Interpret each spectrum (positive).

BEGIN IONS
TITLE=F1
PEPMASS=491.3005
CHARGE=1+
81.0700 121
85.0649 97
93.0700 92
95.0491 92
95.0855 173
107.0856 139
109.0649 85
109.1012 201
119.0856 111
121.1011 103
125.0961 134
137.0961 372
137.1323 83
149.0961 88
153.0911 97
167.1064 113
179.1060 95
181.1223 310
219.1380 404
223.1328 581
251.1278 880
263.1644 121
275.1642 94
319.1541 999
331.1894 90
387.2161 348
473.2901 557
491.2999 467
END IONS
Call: Composition C28H43O7+; not identified further. Class: Pyrans. RT 9.9 min.
Annotated peaks: 81.0700 C6H9+; 85.0649 C5H9O+; 93.0700 C7H9+; 95.0491 C6H7O+; 95.0855 C7H11+; 107.0856 C8H11+; 109.0649 C7H9O+; 109.1012 C8H13+; 119.0856 C9H11+; 121.1011 C9H13+; 125.0961 C8H13O+; 137.0961 C9H13O+; 137.1323 C10H17+; 149.0961 C10H13O+; 153.0911 C9H13O2+; 167.1064 C10H15O2+; 179.1060 C11H15O2+; 181.1223 C11H17O2+; 219.1380 C14H19O2+; 223.1328 C13H19O3+; 251.1278 C14H19O4+; 263.1644 C16H23O3+; 275.1642 C17H23O3+; 319.1541 C18H23O5+; 331.1894 C20H27O4+; 387.2161 C23H31O5+; 473.2901 C28H41O6+ (loss of H2O); 491.2999 precursor

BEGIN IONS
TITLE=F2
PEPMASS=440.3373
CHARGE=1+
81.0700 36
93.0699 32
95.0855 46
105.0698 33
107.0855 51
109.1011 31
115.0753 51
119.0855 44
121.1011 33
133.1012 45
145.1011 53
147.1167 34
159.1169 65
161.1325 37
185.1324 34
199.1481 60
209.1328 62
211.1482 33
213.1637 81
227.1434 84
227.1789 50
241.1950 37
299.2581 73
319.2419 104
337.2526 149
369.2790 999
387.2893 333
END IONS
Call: Level 3: C25H42O5 | [M+NH4]+ | Cholic Acid, Methyl Ester or isomer | COC(=O)CCC(C)C1CCC2C3C(O)CC4CC(O)CCC4(C)C3CC(O)C12C. Belongs to Lipids and lipid-like molecules / Steroids and steroid derivatives. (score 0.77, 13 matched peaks). RT 9.9 min.
Annotated peaks: 115.0753 C6H11O2+; 159.1169 C12H15+; 199.1481 C15H19+; 209.1328 C16H17+; 213.1637 C16H21+; 241.1950 C18H25+; 337.2526 C24H33O+; 369.2790 C25H37O2+ (loss of H9NO3); 387.2893 C25H39O3+ (loss of 2 H2O + NH3)

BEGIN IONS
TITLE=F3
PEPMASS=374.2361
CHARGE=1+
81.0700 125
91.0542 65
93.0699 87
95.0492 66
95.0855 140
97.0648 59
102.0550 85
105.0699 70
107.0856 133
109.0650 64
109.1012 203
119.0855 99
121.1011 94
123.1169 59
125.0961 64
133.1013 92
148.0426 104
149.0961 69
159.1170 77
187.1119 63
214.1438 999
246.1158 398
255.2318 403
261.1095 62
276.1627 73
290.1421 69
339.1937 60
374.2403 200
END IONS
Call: Best ion formula, uncertain: C19H36NO4S+. RT 9.9 min.
Annotated peaks: 81.0700 C6H9+; 91.0542 C7H7+; 93.0699 C7H9+; 95.0492 C6H7O+; 95.0855 C7H11+; 97.0648 C6H9O+; 102.0550 C4H8NO2+; 105.0699 C8H9+; 107.0856 C8H11+; 109.0650 C7H9O+; 109.1012 C8H13+; 119.0855 C9H11+; 121.1011 C9H13+; 123.1169 C9H15+; 125.0961 C8H13O+; 133.1013 C10H13+; 148.0426 C5H10NO2S+; 149.0961 C10H13O+; 159.1170 C12H15+; 187.1119 C13H15O+; 214.1438 C11H20NO3+; 246.1158 C11H20NO3S+; 255.2318 C16H31O2+; 276.1627 C13H26NO3S+ (loss of C6H10O); 290.1421 C13H24NO4S+ (loss of C6H12); 374.2403 precursor

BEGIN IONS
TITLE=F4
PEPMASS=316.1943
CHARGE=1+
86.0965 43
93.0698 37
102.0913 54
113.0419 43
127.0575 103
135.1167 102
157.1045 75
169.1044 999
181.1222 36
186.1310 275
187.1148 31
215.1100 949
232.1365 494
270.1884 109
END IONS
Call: Ion C16H30NO3S+, likely [M+H]+ of C16H29NO3S; structure open. RT 9.9 min.
Annotated peaks: 86.0965 C5H12N+; 102.0913 C5H12NO+; 113.0419 C6H9S+; 127.0575 C7H11S+; 135.1167 C10H15+; 157.1045 C9H17S+; 169.1044 C10H17S+; 186.1310 C10H20NS+; 215.1100 C11H19O2S+; 232.1365 C11H22NO2S+ (loss of C5H8O); 270.1884 C15H28NOS+ (loss of CH2O2)

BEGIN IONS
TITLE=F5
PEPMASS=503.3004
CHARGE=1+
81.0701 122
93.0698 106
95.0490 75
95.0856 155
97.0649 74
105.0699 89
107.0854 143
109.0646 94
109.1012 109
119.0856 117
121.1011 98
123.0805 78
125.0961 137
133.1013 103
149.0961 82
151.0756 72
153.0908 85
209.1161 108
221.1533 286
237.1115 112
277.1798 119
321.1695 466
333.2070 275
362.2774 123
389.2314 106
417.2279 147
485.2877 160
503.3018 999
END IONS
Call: Composition C29H43O7+; not identified further. RT 9.9 min.
Annotated peaks: 81.0701 C6H9+; 93.0698 C7H9+; 95.0490 C6H7O+; 95.0856 C7H11+; 97.0649 C6H9O+; 105.0699 C8H9+; 107.0854 C8H11+; 109.0646 C7H9O+; 109.1012 C8H13+; 119.0856 C9H11+; 121.1011 C9H13+; 123.0805 C8H11O+; 125.0961 C8H13O+; 133.1013 C10H13+; 149.0961 C10H13O+; 151.0756 C9H11O2+; 153.0908 C9H13O2+; 221.1533 C14H21O2+; 237.1115 C13H17O4+; 277.1798 C17H25O3+; 321.1695 C18H25O5+; 333.2070 C20H29O4+; 389.2314 C23H33O5+; 417.2279 C24H33O6+ (loss of C5H10O); 503.3018 precursor

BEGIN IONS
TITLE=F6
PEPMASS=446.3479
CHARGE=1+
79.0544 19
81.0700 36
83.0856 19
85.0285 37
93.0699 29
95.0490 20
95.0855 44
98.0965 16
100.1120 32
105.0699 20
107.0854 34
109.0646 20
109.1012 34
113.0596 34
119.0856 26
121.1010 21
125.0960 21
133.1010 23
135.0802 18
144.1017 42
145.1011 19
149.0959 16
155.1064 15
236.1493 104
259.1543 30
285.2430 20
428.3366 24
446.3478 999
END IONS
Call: [M+H]+ of LDGTS 14:0, C24H47NO6 (rule-based lipid annotation). RT 10.0 min.
Annotated peaks: 79.0544 C6H7+; 81.0700 C6H9+; 83.0856 C6H11+; 85.0285 C4H5O2+; 93.0699 C7H9+; 95.0490 C6H7O+; 95.0855 C7H11+; 98.0965 C6H12N+; 100.1120 C6H14N+; 105.0699 C8H9+; 107.0854 C8H11+; 109.0646 C7H9O+; 109.1012 C8H13+; 113.0596 C6H9O2+; 119.0856 C9H11+; 121.1010 C9H13+; 125.0960 C8H13O+; 133.1010 C10H13+; 135.0802 C9H11O+; 144.1017 C7H14NO2+; 145.1011 C11H13+; 149.0959 C10H13O+; 155.1064 C9H15O2+; 236.1493 C10H22NO5+; 259.1543 C13H23O5+; 285.2430 C17H33O3+; 428.3366 C24H46NO5+ (loss of H2O); 446.3478 precursor

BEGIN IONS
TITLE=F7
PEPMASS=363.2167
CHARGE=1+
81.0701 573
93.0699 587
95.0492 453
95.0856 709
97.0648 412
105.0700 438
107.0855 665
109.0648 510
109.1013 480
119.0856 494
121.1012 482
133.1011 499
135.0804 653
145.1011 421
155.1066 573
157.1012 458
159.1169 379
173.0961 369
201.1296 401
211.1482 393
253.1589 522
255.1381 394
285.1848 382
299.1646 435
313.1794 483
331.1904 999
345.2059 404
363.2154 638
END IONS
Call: Ion C21H31O5+, likely [M+H]+ of C21H30O5; structure open. RT 10.0 min.
Annotated peaks: 81.0701 C6H9+; 93.0699 C7H9+; 95.0492 C6H7O+; 95.0856 C7H11+; 97.0648 C6H9O+; 105.0700 C8H9+; 107.0855 C8H11+; 109.0648 C7H9O+; 109.1013 C8H13+; 119.0856 C9H11+; 121.1012 C9H13+; 133.1011 C10H13+; 135.0804 C9H11O+; 145.1011 C11H13+; 155.1066 C9H15O2+; 157.1012 C12H13+; 159.1169 C12H15+; 173.0961 C12H13O+; 211.1482 C16H19+; 253.1589 C18H21O+; 285.1848 C19H25O2+ (loss of C2H6O3); 299.1646 C19H23O3+ (loss of C2H8O2); 313.1794 C20H25O3+ (loss of CH6O2); 331.1904 C20H27O4+ (loss of CH4O); 345.2059 C21H29O4+ (loss of H2O); 363.2154 precursor

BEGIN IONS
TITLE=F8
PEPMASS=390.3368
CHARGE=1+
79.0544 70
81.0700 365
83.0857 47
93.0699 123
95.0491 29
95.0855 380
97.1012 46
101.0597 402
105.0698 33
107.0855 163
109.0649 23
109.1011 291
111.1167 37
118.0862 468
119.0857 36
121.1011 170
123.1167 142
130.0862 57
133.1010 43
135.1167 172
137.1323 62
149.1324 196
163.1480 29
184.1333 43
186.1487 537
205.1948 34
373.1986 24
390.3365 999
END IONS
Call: Ion C25H44NO2+, likely [M+H]+ of C25H43NO2; structure open. RT 10.0 min.
Annotated peaks: 79.0544 C6H7+; 81.0700 C6H9+; 83.0857 C6H11+; 93.0699 C7H9+; 95.0491 C6H7O+; 95.0855 C7H11+; 97.1012 C7H13+; 101.0597 C5H9O2+; 105.0698 C8H9+; 107.0855 C8H11+; 109.0649 C7H9O+; 109.1011 C8H13+; 111.1167 C8H15+; 118.0862 C5H12NO2+; 119.0857 C9H11+; 121.1011 C9H13+; 123.1167 C9H15+; 130.0862 C6H12NO2+; 133.1010 C10H13+; 135.1167 C10H15+; 137.1323 C10H17+; 149.1324 C11H17+; 163.1480 C12H19+; 184.1333 C10H18NO2+; 186.1487 C10H20NO2+; 205.1948 C15H25+; 390.3365 precursor

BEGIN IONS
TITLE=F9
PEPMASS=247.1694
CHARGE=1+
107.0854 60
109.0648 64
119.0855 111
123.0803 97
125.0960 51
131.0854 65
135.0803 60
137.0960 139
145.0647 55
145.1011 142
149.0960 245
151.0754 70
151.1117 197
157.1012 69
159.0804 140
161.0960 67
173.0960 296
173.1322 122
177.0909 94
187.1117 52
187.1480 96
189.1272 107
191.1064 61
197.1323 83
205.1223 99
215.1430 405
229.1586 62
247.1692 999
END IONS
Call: Composition C16H23O2+; not identified further. RT 10.1 min.
Annotated peaks: 107.0854 C8H11+; 109.0648 C7H9O+; 119.0855 C9H11+; 123.0803 C8H11O+; 125.0960 C8H13O+; 131.0854 C10H11+; 135.0803 C9H11O+; 137.0960 C9H13O+; 145.0647 C10H9O+; 145.1011 C11H13+; 149.0960 C10H13O+ (loss of C6H10O); 151.0754 C9H11O2+ (loss of C7H12); 151.1117 C10H15O+ (loss of C6H8O); 157.1012 C12H13+ (loss of C4H10O2); 159.0804 C11H11O+ (loss of C5H12O); 161.0960 C11H13O+ (loss of C5H10O); 173.0960 C12H13O+ (loss of C4H10O); 173.1322 C13H17+ (loss of C3H6O2); 177.0909 C11H13O2+ (loss of C5H10); 187.1117 C13H15O+ (loss of C3H8O); 187.1480 C14H19+ (loss of C2H4O2); 189.1272 C13H17O+ (loss of C3H6O); 191.1064 C12H15O2+ (loss of C4H8); 197.1323 C15H17+ (loss of CH6O2); 205.1223 C13H17O2+ (loss of C3H6); 215.1430 C15H19O+ (loss of CH4O); 229.1586 C16H21O+ (loss of H2O); 247.1692 precursor

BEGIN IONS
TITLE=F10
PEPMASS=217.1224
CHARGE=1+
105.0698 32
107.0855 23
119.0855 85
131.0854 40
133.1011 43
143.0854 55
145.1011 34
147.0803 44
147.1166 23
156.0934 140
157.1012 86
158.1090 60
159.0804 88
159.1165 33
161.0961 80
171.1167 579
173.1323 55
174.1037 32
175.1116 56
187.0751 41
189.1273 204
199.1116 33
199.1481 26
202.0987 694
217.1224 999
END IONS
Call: Composition C14H17O2+; not identified further. RT 10.1 min.
Annotated peaks: 105.0698 C8H9+; 119.0855 C9H11+ (loss of C5H6O2); 131.0854 C10H11+ (loss of C4H6O2); 133.1011 C10H13+ (loss of C4H4O2); 143.0854 C11H11+ (loss of C3H6O2); 145.1011 C11H13+ (loss of C3H4O2); 147.0803 C10H11O+ (loss of C4H6O); 156.0934 C12H12+•; 157.1012 C12H13+ (loss of C2H4O2); 159.0804 C11H11O+ (loss of C3H6O); 159.1165 C12H15+ (loss of C2H2O2); 161.0961 C11H13O+ (loss of C3H4O); 171.1167 C13H15+ (loss of CH2O2); 173.1323 C13H17+ (loss of CO2); 175.1116 C12H15O+ (loss of C2H2O); 187.0751 C12H11O2+ (loss of C2H6); 189.1273 C13H17O+ (loss of CO); 199.1116 C14H15O+ (loss of H2O); 202.0987 C13H14O2+•; 217.1224 precursor

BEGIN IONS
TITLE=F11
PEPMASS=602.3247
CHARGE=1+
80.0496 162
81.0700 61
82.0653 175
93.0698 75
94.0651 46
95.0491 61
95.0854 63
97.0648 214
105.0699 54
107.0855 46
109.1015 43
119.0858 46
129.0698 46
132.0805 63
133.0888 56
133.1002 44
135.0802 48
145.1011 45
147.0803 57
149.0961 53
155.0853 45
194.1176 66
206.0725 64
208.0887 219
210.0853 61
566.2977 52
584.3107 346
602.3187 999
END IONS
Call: Unknown. RT 10.1 min.

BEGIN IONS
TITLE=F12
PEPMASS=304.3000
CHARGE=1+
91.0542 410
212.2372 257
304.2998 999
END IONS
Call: Composition C21H38N+; not identified further. Class: Benzene and substituted derivatives. RT 10.2 min.
Annotated peaks: 91.0542 C7H7+; 212.2372 C14H30N+ (loss of C7H8); 304.2998 precursor

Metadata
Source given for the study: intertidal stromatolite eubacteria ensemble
Acquired on: Q Exactive
Preparation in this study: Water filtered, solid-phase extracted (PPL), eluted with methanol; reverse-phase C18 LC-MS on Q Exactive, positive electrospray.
Site: S9
Setting: marine water
Material: pool water (dissolved organic matter)
Method: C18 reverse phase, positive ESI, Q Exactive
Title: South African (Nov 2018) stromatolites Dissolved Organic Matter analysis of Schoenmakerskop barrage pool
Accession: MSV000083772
